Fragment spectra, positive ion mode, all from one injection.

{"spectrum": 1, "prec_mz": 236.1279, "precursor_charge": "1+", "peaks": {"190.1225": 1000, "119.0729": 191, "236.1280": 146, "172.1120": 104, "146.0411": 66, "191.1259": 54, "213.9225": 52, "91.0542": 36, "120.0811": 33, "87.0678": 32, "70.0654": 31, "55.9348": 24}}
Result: C13H18NO3+; most likely C13H17NO3 as [M+H]+. No structure assigned. (p = 0.98). RT 0.8 min.
Assigned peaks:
- 119.0729 = C8H9N+•
- 172.1120 = C12H14N+ loss of CH2O2 + H2O
- 190.1225 = C12H16NO+ loss of CH2O2
- 236.1280 = C13H18NO3+ precursor
Possible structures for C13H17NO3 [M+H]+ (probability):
- CC(=O)C(C)NC(Cc1ccccc1)C(=O)O (in silico) 0.19
- none of these 0.81

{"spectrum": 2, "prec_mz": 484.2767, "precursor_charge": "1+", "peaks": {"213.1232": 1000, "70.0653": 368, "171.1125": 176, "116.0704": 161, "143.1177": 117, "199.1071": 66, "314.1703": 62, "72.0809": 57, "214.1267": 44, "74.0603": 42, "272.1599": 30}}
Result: C22H38N5O7+; most likely C22H37N5O7 as [M+H]+. No structure assigned. (p = 1.00). RT 1.8 min.
Assigned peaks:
- 70.0653 = C4H8N+
- 72.0809 = C4H10N+
- 74.0603 = C3H8NO+
- 116.0704 = C5H10NO2+
- 143.1177 = C7H15N2O+
- 171.1125 = C8H15N2O2+
- 199.1071 = C9H15N2O3+
- 213.1232 = C10H17N2O3+
- 314.1703 = C14H24N3O5+
Possible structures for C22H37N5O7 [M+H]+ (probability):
- CC(N)C(=O)NC(C(=O)NC(C(=O)N1CCCC1C(=O)N1CCCC1C(=O)O)C(C)O)C(C)C (in silico) 0.16
- none of these 0.84

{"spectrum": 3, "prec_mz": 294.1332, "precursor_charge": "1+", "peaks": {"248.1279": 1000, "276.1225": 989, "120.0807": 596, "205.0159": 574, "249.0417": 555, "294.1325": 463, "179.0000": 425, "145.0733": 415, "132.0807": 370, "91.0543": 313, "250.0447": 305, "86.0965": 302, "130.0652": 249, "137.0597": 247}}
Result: The ion is C15H20NO5+. (p = 0.97). RT 0.8 min.
Assigned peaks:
- 86.0965 = C5H12N+
- 91.0543 = C7H7+
- 120.0807 = C8H10N+
- 130.0652 = C9H8N+
- 132.0807 = C9H10N+
- 137.0597 = C8H9O2+
- 248.1279 = C14H18NO3+ loss of CH2O2
- 276.1225 = C15H18NO4+ loss of H2O
- 294.1325 = C15H20NO5+ precursor

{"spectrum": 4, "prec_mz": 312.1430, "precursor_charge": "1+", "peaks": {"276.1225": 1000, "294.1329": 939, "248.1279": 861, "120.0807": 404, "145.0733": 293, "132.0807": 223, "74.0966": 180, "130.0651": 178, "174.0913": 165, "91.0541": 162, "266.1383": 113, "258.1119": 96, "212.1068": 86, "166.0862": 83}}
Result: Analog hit: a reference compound | O=CC(NC(Cc1ccccc1)C(=O)O)C(O)C(O)C(O)CO | [M+H]+ | delta -15.9949 | -O. (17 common, 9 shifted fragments) Ion C15H22NO6+, neutral C15H21NO6. The formula is firmer than the structure. RT 0.7 min.
Assigned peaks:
- 91.0541 = C7H7+
- 120.0807 = C8H10N+
- 130.0651 = C9H8N+
- 132.0807 = C9H10N+
- 166.0862 = C9H12NO2+
- 174.0913 = C11H12NO+
- 212.1068 = C14H14NO+
- 248.1279 = C14H18NO3+ loss of CH2O2 + H2O
- 258.1119 = C15H16NO3+ loss of 3 H2O
- 266.1383 = C14H20NO4+ loss of CH2O2
- 276.1225 = C15H18NO4+ loss of 2 H2O
- 294.1329 = C15H20NO5+ loss of H2O

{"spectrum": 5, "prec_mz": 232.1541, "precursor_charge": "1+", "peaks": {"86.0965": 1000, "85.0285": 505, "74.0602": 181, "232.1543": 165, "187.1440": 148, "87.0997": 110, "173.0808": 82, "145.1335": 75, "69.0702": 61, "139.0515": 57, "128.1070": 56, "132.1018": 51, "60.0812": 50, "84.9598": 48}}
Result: acylcarnitine; CAR 4:0; C11H21NO4; [M+H]+. RT 0.7 min.
Assigned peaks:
- 60.0812 = C3H10N+
- 69.0702 = C5H9+
- 74.0602 = C3H8NO+
- 85.0285 = C4H5O2+
- 86.0965 = C5H12N+
- 128.1070 = C7H14NO+
- 132.1018 = C6H14NO2+
- 173.0808 = C8H13O4+ loss of C3H9N
- 232.1543 = C11H22NO4+ precursor

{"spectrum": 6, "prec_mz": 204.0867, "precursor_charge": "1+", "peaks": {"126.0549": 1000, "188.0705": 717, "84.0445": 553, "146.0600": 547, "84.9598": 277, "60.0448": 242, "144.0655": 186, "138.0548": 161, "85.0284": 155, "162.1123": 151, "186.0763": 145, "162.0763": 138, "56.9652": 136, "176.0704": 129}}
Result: The ion is C8H14NO5+. (p = 0.99). RT 1.2 min.
Assigned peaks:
- 60.0448 = C2H6NO+
- 84.0445 = C4H6NO+
- 85.0284 = C4H5O2+
- 126.0549 = C6H8NO2+ loss of C2H6O3
- 138.0548 = C7H8NO2+ loss of CH6O3
- 144.0655 = C6H10NO3+ loss of C2H4O2
- 162.0763 = C6H12NO4+ loss of C2H2O
- 186.0763 = C8H12NO4+ loss of H2O

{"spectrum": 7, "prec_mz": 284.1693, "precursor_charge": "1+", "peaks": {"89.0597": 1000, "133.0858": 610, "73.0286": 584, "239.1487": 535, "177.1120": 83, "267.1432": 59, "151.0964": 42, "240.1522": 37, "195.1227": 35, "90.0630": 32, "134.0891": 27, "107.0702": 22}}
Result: C11H26NO7+; most likely C11H22O7 as [M+NH4]+. No structure assigned. Class: Carboxylic acids and derivatives. (p = 0.94). RT 1.7 min.
Assigned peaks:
- 73.0286 = C3H5O2+
- 89.0597 = C4H9O2+
- 151.0964 = C6H15O4+
- 177.1120 = C8H17O4+
- 239.1487 = C10H23O6+ loss of CH3NO
- 267.1432 = C11H23O7+ loss of NH3
Possible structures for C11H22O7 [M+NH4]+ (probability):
- O=COCCOCCOCCOCCOCCO (in silico) 0.21
- none of these 0.79

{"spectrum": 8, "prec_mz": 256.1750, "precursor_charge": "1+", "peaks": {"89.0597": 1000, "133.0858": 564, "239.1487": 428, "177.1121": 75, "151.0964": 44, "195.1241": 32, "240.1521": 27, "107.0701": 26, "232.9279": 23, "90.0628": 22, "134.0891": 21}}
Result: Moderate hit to pentaethylene glycol, OCCOCCOCCOCCOCCO; C10H22O6 as [M+NH4]+. The formula is firmer than the structure. RT 0.7 min.
Assigned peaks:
- 89.0597 = C4H9O2+
- 177.1121 = C8H17O4+ loss of C2H9NO2

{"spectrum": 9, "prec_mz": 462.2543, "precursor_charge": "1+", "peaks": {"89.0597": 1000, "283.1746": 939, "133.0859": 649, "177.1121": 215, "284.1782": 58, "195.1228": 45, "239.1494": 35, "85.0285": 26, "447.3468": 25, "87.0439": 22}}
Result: C18H40NO12+; most likely C18H36O12 as [M+NH4]+. No structure assigned. (p = 0.98). RT 1.0 min.
Assigned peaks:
- 89.0597 = C4H9O2+
- 177.1121 = C8H17O4+
- 195.1228 = C8H19O5+
- 283.1746 = C12H27O7+
Possible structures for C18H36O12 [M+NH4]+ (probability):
- OCCOCCOCCOCCOCCOCCOC1OC(CO)C(O)C(O)C1O (in silico) 0.20
- none of these 0.80

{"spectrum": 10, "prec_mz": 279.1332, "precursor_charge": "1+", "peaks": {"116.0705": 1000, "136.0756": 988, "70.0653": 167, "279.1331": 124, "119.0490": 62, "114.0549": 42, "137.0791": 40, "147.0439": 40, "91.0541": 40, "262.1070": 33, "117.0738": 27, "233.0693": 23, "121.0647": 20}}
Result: Neutral formula C14H18N2O4 ([M+H]+); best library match tyrosyl-proline, SMILES NC(Cc1ccc(O)cc1)C(=O)N1CCCC1C(=O)O. RT 0.6 min.
Assigned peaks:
- 70.0653 = C4H8N+ pyrrolinium (proline/pyrrolidine immonium)
- 91.0541 = C7H7+ benzyl/tropylium
- 114.0549 = C5H8NO2+ (*N1CCCC1C(=O)O)
- 116.0705 = C5H10NO2+ (*N1CCCC1C(=O)O)
- 119.0490 = C8H7O+
- 121.0647 = C8H9O+
- 136.0756 = C8H10NO+ tyrosine immonium
- 147.0439 = C9H7O2+
- 262.1070 = C14H16NO4+ loss of NH3
- 279.1331 = C14H19N2O4+ precursor

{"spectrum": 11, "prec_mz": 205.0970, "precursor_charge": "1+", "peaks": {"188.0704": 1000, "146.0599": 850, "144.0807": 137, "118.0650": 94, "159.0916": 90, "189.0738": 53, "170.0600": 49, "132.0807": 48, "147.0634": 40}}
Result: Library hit: Tryptophan; C11H12N2O2; [M+H]+; NC(Cc1c[nH]c2ccccc12)C(=O)O. Could also be O=C(O)CNCc1c[nH]c2ccccc12. RT 0.9 min.
Assigned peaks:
- 118.0650 = C8H8N+ loss of C3H5NO2
- 132.0807 = C9H10N+ loss of C2H3NO2
- 144.0807 = C10H10N+ loss of CH3NO2
- 146.0599 = C9H8NO+ loss of C2H5NO
- 159.0916 = C10H11N2+ loss of CH2O2
- 170.0600 = C11H8NO+ loss of H2O + NH3
- 188.0704 = C11H10NO2+ loss of NH3

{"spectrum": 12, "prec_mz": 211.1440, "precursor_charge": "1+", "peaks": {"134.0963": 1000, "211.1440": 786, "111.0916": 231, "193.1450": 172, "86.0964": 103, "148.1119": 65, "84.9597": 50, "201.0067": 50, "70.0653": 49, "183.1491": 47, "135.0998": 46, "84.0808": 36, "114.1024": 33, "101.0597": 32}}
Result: The ion is C11H19N2O2+. (p = 0.94). RT 1.1 min.
Assigned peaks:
- 70.0653 = C4H8N+
- 86.0964 = C5H12N+
- 111.0916 = C6H11N2+
- 134.0963 = C9H12N+ loss of C2H7NO2
- 148.1119 = C10H14N+ loss of CH5NO2
- 183.1491 = C10H19N2O+ loss of CO
- 211.1440 = C11H19N2O2+ precursor

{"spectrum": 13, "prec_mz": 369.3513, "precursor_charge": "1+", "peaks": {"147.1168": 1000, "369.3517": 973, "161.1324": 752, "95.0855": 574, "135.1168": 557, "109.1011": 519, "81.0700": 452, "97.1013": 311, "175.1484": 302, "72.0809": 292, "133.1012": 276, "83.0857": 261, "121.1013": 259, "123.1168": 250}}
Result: Formula only (level 4): ion C27H45+; adduct uncertain. RT 1.2 min.
Assigned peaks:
- 81.0700 = C6H9+
- 83.0857 = C6H11+
- 95.0855 = C7H11+
- 97.1013 = C7H13+
- 109.1011 = C8H13+
- 121.1013 = C9H13+
- 123.1168 = C9H15+
- 135.1168 = C10H15+
- 147.1168 = C11H15+
- 161.1324 = C12H17+
- 175.1484 = C13H19+
- 369.3517 = C27H45+ precursor

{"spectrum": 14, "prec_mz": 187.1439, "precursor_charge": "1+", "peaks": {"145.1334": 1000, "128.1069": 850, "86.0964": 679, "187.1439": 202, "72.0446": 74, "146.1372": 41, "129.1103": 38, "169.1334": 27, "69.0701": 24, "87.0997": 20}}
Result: N-(5-acetamidopentyl)acetamide, C9H18N2O2, [M+H]+, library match (level 2). SMILES O=C(C)NCCCCCNC(C)=O No standard was run, so an isomer is possible. RT 0.7 min.
Assigned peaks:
- 69.0701 = C5H9+
- 72.0446 = C3H6NO+
- 86.0964 = C5H12N+
- 128.1069 = C7H14NO+ (*CCCCCNC(C)=O)
- 145.1334 = C7H17N2O+ loss of C2H2O
- 169.1334 = C9H17N2O+ loss of H2O
- 187.1439 = C9H19N2O2+ precursor

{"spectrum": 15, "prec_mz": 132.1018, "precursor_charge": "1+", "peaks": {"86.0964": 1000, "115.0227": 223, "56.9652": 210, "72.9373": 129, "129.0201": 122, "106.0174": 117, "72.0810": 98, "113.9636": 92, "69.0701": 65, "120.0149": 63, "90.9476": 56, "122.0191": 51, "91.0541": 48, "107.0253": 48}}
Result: The ion is C6H14NO2+. (p = 1.00). RT 0.9 min.
Assigned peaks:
- 69.0701 = C5H9+ loss of CH5NO2
- 72.0810 = C4H10N+ loss of C2H4O2
- 86.0964 = C5H12N+ loss of CH2O2
Possible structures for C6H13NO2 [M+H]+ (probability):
- Leucine, CC(C)CC(N)C(=O)O 0.07
- Isoleucine, CCC(C)C(N)C(=O)O 0.05
- Norleucine, CCCCC(N)C(=O)O 0.04
- none of these 0.84

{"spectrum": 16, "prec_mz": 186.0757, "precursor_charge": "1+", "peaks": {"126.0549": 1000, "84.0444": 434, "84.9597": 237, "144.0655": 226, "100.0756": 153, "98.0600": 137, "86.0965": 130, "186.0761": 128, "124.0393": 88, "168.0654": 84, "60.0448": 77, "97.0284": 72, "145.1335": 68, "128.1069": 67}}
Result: The ion is C8H12NO4+. (p = 1.00). RT 0.8 min.
Assigned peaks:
- 60.0448 = C2H6NO+
- 84.0444 = C4H6NO+
- 86.0965 = C5H12N+ loss of C3O4
- 97.0284 = C5H5O2+ loss of C3H7NO2
- 98.0600 = C5H8NO+ loss of C3H4O3
- 100.0756 = C5H10NO+ loss of C3H2O3
- 124.0393 = C6H6NO2+ loss of C2H6O2
- 126.0549 = C6H8NO2+ loss of C2H4O2
- 144.0655 = C6H10NO3+ loss of C2H2O
- 168.0654 = C8H10NO3+ loss of H2O
- 186.0761 = C8H12NO4+ precursor

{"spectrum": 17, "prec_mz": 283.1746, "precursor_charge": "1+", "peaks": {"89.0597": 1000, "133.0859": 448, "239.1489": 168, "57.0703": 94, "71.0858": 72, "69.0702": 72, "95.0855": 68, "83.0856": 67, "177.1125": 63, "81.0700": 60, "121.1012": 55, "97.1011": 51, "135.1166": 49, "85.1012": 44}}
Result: [M+H]+ of C12H26O7. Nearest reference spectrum Hexaethylene glycol, OCCOCCOCCOCCOCCOCCO; the fit is partial, so an isomer is as likely. RT 1.0 min.
Assigned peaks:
- 89.0597 = C4H9O2+
- 177.1125 = C8H17O4+
- 239.1489 = C10H23O6+ loss of C2H4O

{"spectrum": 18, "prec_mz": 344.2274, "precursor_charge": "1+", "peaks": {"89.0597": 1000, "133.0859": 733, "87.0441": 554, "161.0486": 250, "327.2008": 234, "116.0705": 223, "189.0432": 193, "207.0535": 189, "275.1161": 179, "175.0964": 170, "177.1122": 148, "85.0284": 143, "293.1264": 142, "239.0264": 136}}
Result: The ion is C14H34NO8+. Class: Organooxygen compounds. (p = 0.98). RT 1.7 min.
Assigned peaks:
- 85.0284 = C4H5O2+
- 87.0441 = C4H7O2+
- 89.0597 = C4H9O2+
- 175.0964 = C8H15O4+
- 177.1122 = C8H17O4+
- 327.2008 = C14H31O8+ loss of NH3

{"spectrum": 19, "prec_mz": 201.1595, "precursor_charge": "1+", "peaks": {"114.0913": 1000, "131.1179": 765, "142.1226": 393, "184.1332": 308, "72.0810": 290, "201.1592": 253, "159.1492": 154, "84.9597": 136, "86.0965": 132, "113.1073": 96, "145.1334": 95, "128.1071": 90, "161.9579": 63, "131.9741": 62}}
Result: C10H21N2O2+; most likely C10H20N2O2 as [M+H]+. No structure assigned. (p = 0.95). RT 1.1 min.
Assigned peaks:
- 72.0810 = C4H10N+
- 86.0965 = C5H12N+
- 113.1073 = C6H13N2+ loss of C4H8O2
- 114.0913 = C6H12NO+ loss of C4H9NO
- 128.1071 = C7H14NO+ loss of C3H7NO
- 131.1179 = C6H15N2O+ loss of C4H6O
- 142.1226 = C8H16NO+ loss of C2H5NO
- 145.1334 = C7H17N2O+ loss of C3H4O
- 159.1492 = C8H19N2O+ loss of C2H2O
- 184.1332 = C10H18NO2+ loss of NH3
- 201.1592 = C10H21N2O2+ precursor

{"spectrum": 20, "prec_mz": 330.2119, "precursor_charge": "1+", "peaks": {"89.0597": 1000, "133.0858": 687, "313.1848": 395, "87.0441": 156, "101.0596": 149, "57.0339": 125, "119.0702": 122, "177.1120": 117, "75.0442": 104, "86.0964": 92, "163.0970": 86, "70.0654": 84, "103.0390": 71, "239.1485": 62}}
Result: C13H32NO8+; most likely C13H28O8 as [M+NH4]+. No structure assigned. (p = 0.95). RT 1.1 min.
Assigned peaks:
- 57.0339 = C3H5O+
- 75.0442 = C3H7O2+
- 87.0441 = C4H7O2+
- 89.0597 = C4H9O2+
- 101.0596 = C5H9O2+
- 103.0390 = C4H7O3+
- 119.0702 = C5H11O3+
- 163.0970 = C7H15O4+
- 177.1120 = C8H17O4+
- 239.1485 = C10H23O6+ loss of C3H9NO2
- 313.1848 = C13H29O8+ loss of NH3
Possible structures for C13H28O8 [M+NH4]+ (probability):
- OCCOCCOCCOCC(O)COCCOCCO (in silico) 0.07
- OCCOCCOCCOCCOCC(O)COCCO (in silico) 0.04
- pentaerythritol ethoxylate (3/4 EO/OH), OCCOCC(COCCO)(COCCO)COCCO 0.03
- none of these 0.86

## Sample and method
Organism: Homo sapiens
Mass spectrometer: Q Exactive
Study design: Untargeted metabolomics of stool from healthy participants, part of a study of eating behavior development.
Material: stool
Clinical group: healthy
Extract: ethanol-water (9:1)
Method: C18 RP-UHPLC, Q Exactive, positive mode
Data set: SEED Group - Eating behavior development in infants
